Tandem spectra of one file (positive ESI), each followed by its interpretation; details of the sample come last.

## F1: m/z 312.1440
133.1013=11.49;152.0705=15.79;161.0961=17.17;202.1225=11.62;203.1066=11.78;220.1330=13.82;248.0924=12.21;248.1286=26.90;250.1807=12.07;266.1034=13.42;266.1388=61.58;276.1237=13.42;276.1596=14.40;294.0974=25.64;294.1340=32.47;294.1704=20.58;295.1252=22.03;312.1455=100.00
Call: Ion C15H22NO6+, likely [M+H]+ of C15H21NO6; structure open. It comes off at 3.2 min.
Assigned peaks: 133.1013 C10H13+; 152.0705 C8H10NO2+; 161.0961 C11H13O+; 202.1225 C13H16NO+; 203.1066 C13H15O2+; 220.1330 C13H18NO2+ (C2H4O4 lost); 248.0924 C13H14NO4+ (C2H8O2 lost); 248.1286 C14H18NO3+ (CH2O2 + H2O lost); 266.1034 C13H16NO5+ (C2H6O lost); 266.1388 C14H20NO4+ (CH2O2 lost); 276.1237 C15H18NO4+ (2 H2O lost); 294.1340 C15H20NO5+ (H2O lost); 312.1455 precursor
Candidates for C15H21NO6 [M+H]+, with the chance of each: 0.11 Domoic acid, CC(=CC=CC(C)C(=O)O)C1CNC(C(=O)O)C1CC(=O)O; 0.89 none of these

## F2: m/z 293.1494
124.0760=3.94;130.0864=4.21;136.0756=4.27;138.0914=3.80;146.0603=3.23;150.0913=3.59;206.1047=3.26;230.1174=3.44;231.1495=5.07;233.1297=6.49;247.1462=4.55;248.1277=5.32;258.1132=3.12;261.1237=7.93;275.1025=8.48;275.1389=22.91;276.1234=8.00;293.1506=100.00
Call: Ion formula C15H21N2O4+; adduct and structure open. It comes off at 3.3 min.
Assigned peaks: 124.0760 C7H10NO+; 130.0864 C6H12NO2+; 136.0756 C8H10NO+; 138.0914 C8H12NO+; 146.0603 C9H8NO+; 150.0913 C9H12NO+; 206.1047 C11H14N2O2+•; 230.1174 C14H16NO2+ (CH5NO2 lost); 231.1495 C14H19N2O+ (CH2O3 lost); 233.1297 C13H17N2O2+ (C2H4O2 lost); 258.1132 C15H16NO3+ (H2O + NH3 lost); 261.1237 C14H17N2O3+ (CH4O lost); 275.1389 C15H19N2O3+ (H2O lost); 276.1234 C15H18NO4+ (NH3 lost); 293.1506 precursor

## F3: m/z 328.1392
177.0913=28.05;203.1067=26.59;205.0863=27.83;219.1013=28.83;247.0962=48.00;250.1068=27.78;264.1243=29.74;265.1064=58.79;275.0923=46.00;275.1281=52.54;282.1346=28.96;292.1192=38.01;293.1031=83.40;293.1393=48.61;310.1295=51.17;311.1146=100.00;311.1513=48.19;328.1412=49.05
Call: Ion formula C15H22NO7+; adduct and structure open. It comes off at 3.3 min.
Assigned peaks: 177.0913 C11H13O2+; 203.1067 C13H15O2+; 205.0863 C12H13O3+; 219.1013 C13H15O3+; 264.1243 C14H18NO4+ (CH2O2 + H2O lost); 275.0923 C15H15O5+ (2 H2O + NH3 lost); 282.1346 C14H20NO5+ (CH2O2 lost); 292.1192 C15H18NO5+ (2 H2O lost); 293.1031 C15H17O6+ (H2O + NH3 lost); 310.1295 C15H20NO6+ (H2O lost); 311.1146 C15H19O7+ (NH3 lost); 328.1412 precursor

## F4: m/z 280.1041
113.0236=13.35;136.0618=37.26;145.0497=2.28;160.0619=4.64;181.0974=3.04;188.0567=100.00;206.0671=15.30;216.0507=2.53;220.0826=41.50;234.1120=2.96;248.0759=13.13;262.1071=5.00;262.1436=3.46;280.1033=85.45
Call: Ion C11H14N5O4+, likely [M+H]+ of C11H13N5O4; structure open. Class: Carboxylic acids and derivatives. It comes off at 3.3 min.
Assigned peaks: 113.0236 C5H5O3+; 188.0567 C8H6N5O+ (C3H8O3 lost); 206.0671 C8H8N5O2+ (C3H6O2 lost); 280.1033 precursor
Candidates for C11H13N5O4 [M+H]+, with the chance of each: 0.17 COC(=O)CC(Nc1ncnc2nc[nH]c12)C(=O)OC (in silico); 0.83 none of these

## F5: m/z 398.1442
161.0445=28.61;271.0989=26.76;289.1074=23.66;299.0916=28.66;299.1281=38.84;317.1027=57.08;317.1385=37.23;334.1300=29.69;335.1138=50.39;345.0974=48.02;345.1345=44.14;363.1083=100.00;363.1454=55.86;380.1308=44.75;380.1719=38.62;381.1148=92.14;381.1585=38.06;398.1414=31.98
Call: Ion formula C18H24NO9+; adduct and structure open. It comes off at 3.2 min.
Assigned peaks: 161.0445 C6H9O5+; 289.1074 C16H17O5+; 299.0916 C17H15O5+ (CH9NO4 lost); 317.1027 C17H17O6+ (CH7NO3 lost); 334.1300 C17H20NO6+ (CH2O2 + H2O lost); 335.1138 C17H19O7+ (CH5NO2 lost); 345.0974 C18H17O7+ (2 H2O + NH3 lost); 363.1083 C18H19O8+ (H2O + NH3 lost); 398.1414 precursor

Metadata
Source given for the study: environmental samples
Acquired on: Q Exactive
Preparation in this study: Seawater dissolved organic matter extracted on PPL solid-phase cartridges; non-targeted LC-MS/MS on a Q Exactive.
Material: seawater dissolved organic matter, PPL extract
Extract: PPL solid-phase extraction
Setting: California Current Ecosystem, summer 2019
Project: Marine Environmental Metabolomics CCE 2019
